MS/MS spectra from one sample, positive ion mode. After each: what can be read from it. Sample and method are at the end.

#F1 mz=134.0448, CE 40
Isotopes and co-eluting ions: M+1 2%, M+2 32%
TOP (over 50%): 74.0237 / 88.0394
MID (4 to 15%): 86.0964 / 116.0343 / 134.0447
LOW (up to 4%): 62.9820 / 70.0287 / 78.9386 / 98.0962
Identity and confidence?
Best structure, with high confidence: Aspartic acid, NC(CC(=O)O)C(=O)O (C4H7NO4, [M+H]+). Class: Carboxylic acids and derivatives. Elutes at 11.9 min.
Structure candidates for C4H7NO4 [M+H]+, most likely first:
- Aspartic acid, NC(CC(=O)O)C(=O)O: 0.97
- something else: 0.03
Annotated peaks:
- 134.0447 = C4H8NO4+ (precursor)
- 116.0343 = C4H6NO3+ loss of H2O
- 88.0394 = C3H6NO2+ loss of CH2O2
- 74.0237 = C2H4NO2+ loss of C2H4O2

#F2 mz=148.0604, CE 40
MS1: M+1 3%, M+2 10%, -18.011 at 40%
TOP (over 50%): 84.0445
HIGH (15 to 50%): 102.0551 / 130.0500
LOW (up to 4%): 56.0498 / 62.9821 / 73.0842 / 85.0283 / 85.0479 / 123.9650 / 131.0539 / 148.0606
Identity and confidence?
glutamic acid, C5H9NO4, [M+H]+, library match (level 2). SMILES O=C(O)CCC(N)C(=O)O. Belongs to Organic acids and derivatives / Carboxylic acids and derivatives. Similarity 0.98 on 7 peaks. Elutes at 11.9 min.
Annotated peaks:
- 148.0606 = C5H10NO4+ (precursor)
- 130.0500 = C5H8NO3+ loss of H2O
- 102.0551 = C4H8NO2+ loss of CH2O2
- 85.0283 = C4H5O2+ loss of CH5NO2
- 84.0445 = C4H6NO+ loss of CH2O2 + H2O
- 56.0498 = C3H6N+ loss of C2H4O4

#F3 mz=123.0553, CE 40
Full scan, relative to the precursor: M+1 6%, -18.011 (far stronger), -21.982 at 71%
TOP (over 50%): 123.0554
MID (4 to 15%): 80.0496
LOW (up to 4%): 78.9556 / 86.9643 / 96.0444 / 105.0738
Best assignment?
Ion C6H7N2O+, likely [M+H]+ of C6H6N2O; structure open. Elutes at 12.0 min.
Structure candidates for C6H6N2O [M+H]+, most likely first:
- Nicotinamide, NC(=O)c1cccnc1: 0.30
- Isonicotinamide, NC(=O)c1ccncc1: 0.30
- something else: 0.40
Annotated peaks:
- 123.0554 = C6H7N2O+ (precursor)
- 96.0444 = C5H6NO+ loss of HCN
- 80.0496 = C5H6N+ loss of HNCO

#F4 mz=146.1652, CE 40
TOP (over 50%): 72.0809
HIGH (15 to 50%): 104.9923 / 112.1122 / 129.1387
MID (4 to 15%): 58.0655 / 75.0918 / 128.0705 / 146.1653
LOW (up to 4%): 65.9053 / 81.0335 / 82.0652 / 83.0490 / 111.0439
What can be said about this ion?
Level 2: spermidine | C7H19N3 | [M+H]+ | NCCCCNCCCN. Class: Organic nitrogen compounds > Organonitrogen compounds. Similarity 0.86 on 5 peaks. Elutes at 12.0 min.
Annotated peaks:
- 146.1653 = C7H20N3+ (precursor)
- 129.1387 = C7H17N2+ loss of NH3
- 75.0918 = C3H11N2+ loss of C4H9N
- 72.0809 = C4H10N+ (*CCCCN)
- 58.0655 = C3H8N+ loss of C4H12N2

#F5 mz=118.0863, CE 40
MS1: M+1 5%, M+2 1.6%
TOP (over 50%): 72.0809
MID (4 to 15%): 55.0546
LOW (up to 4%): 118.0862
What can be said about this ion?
Ion formula C5H12NO2+; adduct and structure open. Class: Carboxylic acids and derivatives. Elutes at 12.0 min.
Annotated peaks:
- 118.0862 = C5H12NO2+ (precursor)
- 72.0809 = C4H10N+ loss of CH2O2
- 55.0546 = C4H7+ loss of CH5NO2

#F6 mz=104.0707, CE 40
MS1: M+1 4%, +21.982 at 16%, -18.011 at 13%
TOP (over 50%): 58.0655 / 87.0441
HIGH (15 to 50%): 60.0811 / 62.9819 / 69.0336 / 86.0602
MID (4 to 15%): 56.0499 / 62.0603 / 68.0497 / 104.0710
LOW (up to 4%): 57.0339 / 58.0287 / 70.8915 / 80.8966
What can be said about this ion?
Ion C4H10NO2+, likely [M+H]+ of C4H9NO2; structure open. Elutes at 12.0 min.
Annotated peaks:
- 104.0710 = C4H10NO2+ (precursor)
- 87.0441 = C4H7O2+ loss of NH3
- 86.0602 = C4H8NO+ loss of H2O
- 69.0336 = C4H5O+ loss of H2O + NH3
- 68.0497 = C4H6N+ loss of 2 H2O
- 62.0603 = C2H8NO+ loss of C2H2O
- 60.0811 = C3H10N+ loss of CO2
- 58.0655 = C3H8N+ loss of CH2O2
- 56.0499 = C3H6N+ loss of CH4O2

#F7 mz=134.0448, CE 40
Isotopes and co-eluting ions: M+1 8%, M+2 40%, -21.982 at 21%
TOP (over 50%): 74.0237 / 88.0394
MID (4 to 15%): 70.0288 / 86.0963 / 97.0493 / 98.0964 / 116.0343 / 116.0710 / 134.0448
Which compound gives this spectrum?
Best structure, with high confidence: Aspartic acid, NC(CC(=O)O)C(=O)O (C4H7NO4, [M+H]+). Class: Carboxylic acids and derivatives. Elutes at 12.1 min.
Structure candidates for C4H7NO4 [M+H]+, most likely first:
- Aspartic acid, NC(CC(=O)O)C(=O)O: 0.95
- something else: 0.05
Annotated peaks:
- 134.0448 = C4H8NO4+ (precursor)
- 116.0343 = C4H6NO3+ loss of H2O
- 88.0394 = C3H6NO2+ loss of CH2O2
- 74.0237 = C2H4NO2+ loss of C2H4O2
- 70.0288 = C3H4NO+ loss of CH2O2 + H2O

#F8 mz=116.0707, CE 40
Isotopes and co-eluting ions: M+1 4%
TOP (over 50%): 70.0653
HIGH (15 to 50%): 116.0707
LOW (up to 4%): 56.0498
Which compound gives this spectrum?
Ion C5H10NO2+, likely [M+H]+ of C5H9NO2; structure open. Class: Carboxylic acids and derivatives. Elutes at 12.1 min.
Structure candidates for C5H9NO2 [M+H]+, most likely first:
- Proline, O=C(O)C1CCCN1: 0.37
- 2-(prop-1-enylamino)acetic acid, CC=CNCC(=O)O: 0.07
- something else: 0.56
Annotated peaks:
- 116.0707 = C5H10NO2+ (precursor)
- 70.0653 = C4H8N+ loss of CH2O2

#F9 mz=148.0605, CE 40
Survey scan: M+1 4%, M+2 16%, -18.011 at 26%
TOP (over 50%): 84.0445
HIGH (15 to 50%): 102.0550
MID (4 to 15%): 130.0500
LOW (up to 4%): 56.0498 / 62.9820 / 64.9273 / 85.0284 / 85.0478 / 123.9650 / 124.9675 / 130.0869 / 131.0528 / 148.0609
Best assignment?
Level 2: glutamic acid | C5H9NO4 | [M+H]+ | NC(CCC(=O)O)C(=O)O. Compound class: Organic acids and derivatives / Carboxylic acids and derivatives. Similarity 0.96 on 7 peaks. Elutes at 12.1 min.
Annotated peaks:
- 148.0609 = C5H10NO4+ (precursor)
- 130.0500 = C5H8NO3+ loss of H2O
- 102.0550 = C4H8NO2+ loss of CH2O2
- 85.0284 = C4H5O2+ loss of CH5NO2
- 84.0445 = C4H6NO+ loss of CH2O2 + H2O
- 56.0498 = C3H6N+ loss of C2H4O4

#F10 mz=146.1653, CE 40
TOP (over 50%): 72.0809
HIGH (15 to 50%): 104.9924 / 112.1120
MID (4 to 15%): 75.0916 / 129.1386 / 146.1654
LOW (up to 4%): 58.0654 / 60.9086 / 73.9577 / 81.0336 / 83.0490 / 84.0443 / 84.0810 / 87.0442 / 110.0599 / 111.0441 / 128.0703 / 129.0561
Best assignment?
spermidine, C7H19N3, [M+H]+, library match (level 2). SMILES NCCCCNCCCN. (Organic nitrogen compounds / Organonitrogen compounds). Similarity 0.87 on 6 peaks. Elutes at 12.2 min.
Annotated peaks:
- 146.1654 = C7H20N3+ (precursor)
- 129.1386 = C7H17N2+ loss of NH3
- 75.0916 = C3H11N2+ loss of C4H9N
- 72.0809 = C4H10N+ (*CCCCN)
- 58.0654 = C3H8N+ loss of C4H12N2

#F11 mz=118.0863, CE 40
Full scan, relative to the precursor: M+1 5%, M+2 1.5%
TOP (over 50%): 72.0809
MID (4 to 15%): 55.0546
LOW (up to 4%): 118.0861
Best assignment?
Ion formula C5H12NO2+; adduct and structure open. Class: Carboxylic acids and derivatives. Elutes at 12.2 min.
Annotated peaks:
- 118.0861 = C5H12NO2+ (precursor)
- 72.0809 = C4H10N+ loss of CH2O2
- 55.0546 = C4H7+ loss of CH5NO2

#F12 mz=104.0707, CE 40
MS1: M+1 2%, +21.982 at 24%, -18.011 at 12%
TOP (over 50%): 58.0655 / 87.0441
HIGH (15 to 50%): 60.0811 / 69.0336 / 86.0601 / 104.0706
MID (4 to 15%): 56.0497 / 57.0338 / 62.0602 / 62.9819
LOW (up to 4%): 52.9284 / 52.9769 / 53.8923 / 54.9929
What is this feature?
Ion C4H10NO2+, likely [M+H]+ of C4H9NO2; structure open. Elutes at 12.2 min.
Annotated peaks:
- 104.0706 = C4H10NO2+ (precursor)
- 87.0441 = C4H7O2+ loss of NH3
- 86.0601 = C4H8NO+ loss of H2O
- 69.0336 = C4H5O+ loss of H2O + NH3
- 62.0602 = C2H8NO+ loss of C2H2O
- 60.0811 = C3H10N+ loss of CO2
- 58.0655 = C3H8N+ loss of CH2O2
- 57.0338 = C3H5O+ loss of CH5NO
- 56.0497 = C3H6N+ loss of CH4O2

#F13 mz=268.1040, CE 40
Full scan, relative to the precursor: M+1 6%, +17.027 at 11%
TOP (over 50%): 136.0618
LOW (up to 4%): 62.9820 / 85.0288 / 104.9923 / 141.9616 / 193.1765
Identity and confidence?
Ion formula C10H14N5O4+; adduct and structure open. Elutes at 12.2 min.
Structure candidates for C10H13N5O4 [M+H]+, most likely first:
- Adenosine, Nc1ncnc2c1ncn2C1OC(CO)C(O)C1O: 0.20
- 2-(hydroxymethyl)-5-(2-imino-1H-purin-9-yl)oxolane-3,4-diol, N=c1nc2c(c[nH]1)ncn2C1OC(CO)C(O)C1O: 0.07
- something else: 0.73
Annotated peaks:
- 136.0618 = C5H6N5+

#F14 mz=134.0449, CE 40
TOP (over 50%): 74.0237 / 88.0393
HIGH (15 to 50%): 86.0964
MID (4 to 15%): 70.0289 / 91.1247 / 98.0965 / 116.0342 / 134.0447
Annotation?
Best structure, with high confidence: Aspartic acid, NC(CC(=O)O)C(=O)O (C4H7NO4, [M+H]+). Class: Carboxylic acids and derivatives. Elutes at 12.3 min.
Structure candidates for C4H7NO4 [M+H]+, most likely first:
- Aspartic acid, NC(CC(=O)O)C(=O)O: 0.95
- something else: 0.05
Annotated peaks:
- 134.0447 = C4H8NO4+ (precursor)
- 116.0342 = C4H6NO3+ loss of H2O
- 88.0393 = C3H6NO2+ loss of CH2O2
- 74.0237 = C2H4NO2+ loss of C2H4O2
- 70.0289 = C3H4NO+ loss of CH2O2 + H2O

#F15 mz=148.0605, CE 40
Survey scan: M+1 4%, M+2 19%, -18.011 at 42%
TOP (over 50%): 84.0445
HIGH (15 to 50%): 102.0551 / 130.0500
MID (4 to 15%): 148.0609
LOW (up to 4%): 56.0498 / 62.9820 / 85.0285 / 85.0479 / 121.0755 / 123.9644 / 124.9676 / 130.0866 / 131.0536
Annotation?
glutamic acid, C5H9NO4, [M+H]+, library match (level 2). SMILES NC(CCC(=O)O)C(=O)O. Class: Organic acids and derivatives > Carboxylic acids and derivatives. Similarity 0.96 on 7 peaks. Elutes at 12.3 min.
Annotated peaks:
- 148.0609 = C5H10NO4+ (precursor)
- 130.0500 = C5H8NO3+ loss of H2O
- 102.0551 = C4H8NO2+ loss of CH2O2
- 85.0285 = C4H5O2+ loss of CH5NO2
- 84.0445 = C4H6NO+ loss of CH2O2 + H2O
- 56.0498 = C3H6N+ loss of C2H4O4

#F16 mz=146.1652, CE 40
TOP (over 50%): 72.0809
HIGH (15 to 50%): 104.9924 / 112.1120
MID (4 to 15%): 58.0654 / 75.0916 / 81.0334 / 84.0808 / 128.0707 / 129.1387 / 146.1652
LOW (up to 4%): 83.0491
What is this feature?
C7H19N3, seen as [M+H]+. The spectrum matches spermidine, NCCCCNCCCN (MSI level 2). Compound class: Organic nitrogen compounds / Organonitrogen compounds. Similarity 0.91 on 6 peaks. Elutes at 12.4 min.
Annotated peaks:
- 146.1652 = C7H20N3+ (precursor)
- 129.1387 = C7H17N2+ loss of NH3
- 75.0916 = C3H11N2+ loss of C4H9N
- 72.0809 = C4H10N+ (*CCCCN)
- 58.0654 = C3H8N+ loss of C4H12N2

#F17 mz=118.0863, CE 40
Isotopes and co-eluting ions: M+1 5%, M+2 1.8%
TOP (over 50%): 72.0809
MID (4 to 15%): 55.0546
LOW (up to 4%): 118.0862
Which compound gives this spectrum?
Ion formula C5H12NO2+; adduct and structure open. Class: Carboxylic acids and derivatives. Elutes at 12.4 min.
Annotated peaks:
- 118.0862 = C5H12NO2+ (precursor)
- 72.0809 = C4H10N+ loss of CH2O2
- 55.0546 = C4H7+ loss of CH5NO2

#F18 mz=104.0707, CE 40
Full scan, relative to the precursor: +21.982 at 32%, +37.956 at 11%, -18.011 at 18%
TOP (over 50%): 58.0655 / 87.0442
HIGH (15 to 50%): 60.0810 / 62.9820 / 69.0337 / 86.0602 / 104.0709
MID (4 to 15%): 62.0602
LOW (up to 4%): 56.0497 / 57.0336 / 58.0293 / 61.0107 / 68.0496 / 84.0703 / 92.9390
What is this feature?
Ion C4H10NO2+, likely [M+H]+ of C4H9NO2; structure open. Elutes at 12.4 min.
Annotated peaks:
- 104.0709 = C4H10NO2+ (precursor)
- 87.0442 = C4H7O2+ loss of NH3
- 86.0602 = C4H8NO+ loss of H2O
- 69.0337 = C4H5O+ loss of H2O + NH3
- 62.0602 = C2H8NO+ loss of C2H2O
- 60.0810 = C3H10N+ loss of CO2
- 58.0655 = C3H8N+ loss of CH2O2

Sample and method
Sample origin: Mus musculus
Instrument: Thermo Q Exactive Plus Orbitrap
Study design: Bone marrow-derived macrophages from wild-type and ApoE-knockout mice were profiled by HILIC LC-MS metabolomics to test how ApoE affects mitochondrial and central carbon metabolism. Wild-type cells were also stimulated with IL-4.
Time: 16 hours
Treatment: IL-4
Genotype: wild type
Dose: 20 ng/mL
Material: bone marrow-derived macrophages
Study: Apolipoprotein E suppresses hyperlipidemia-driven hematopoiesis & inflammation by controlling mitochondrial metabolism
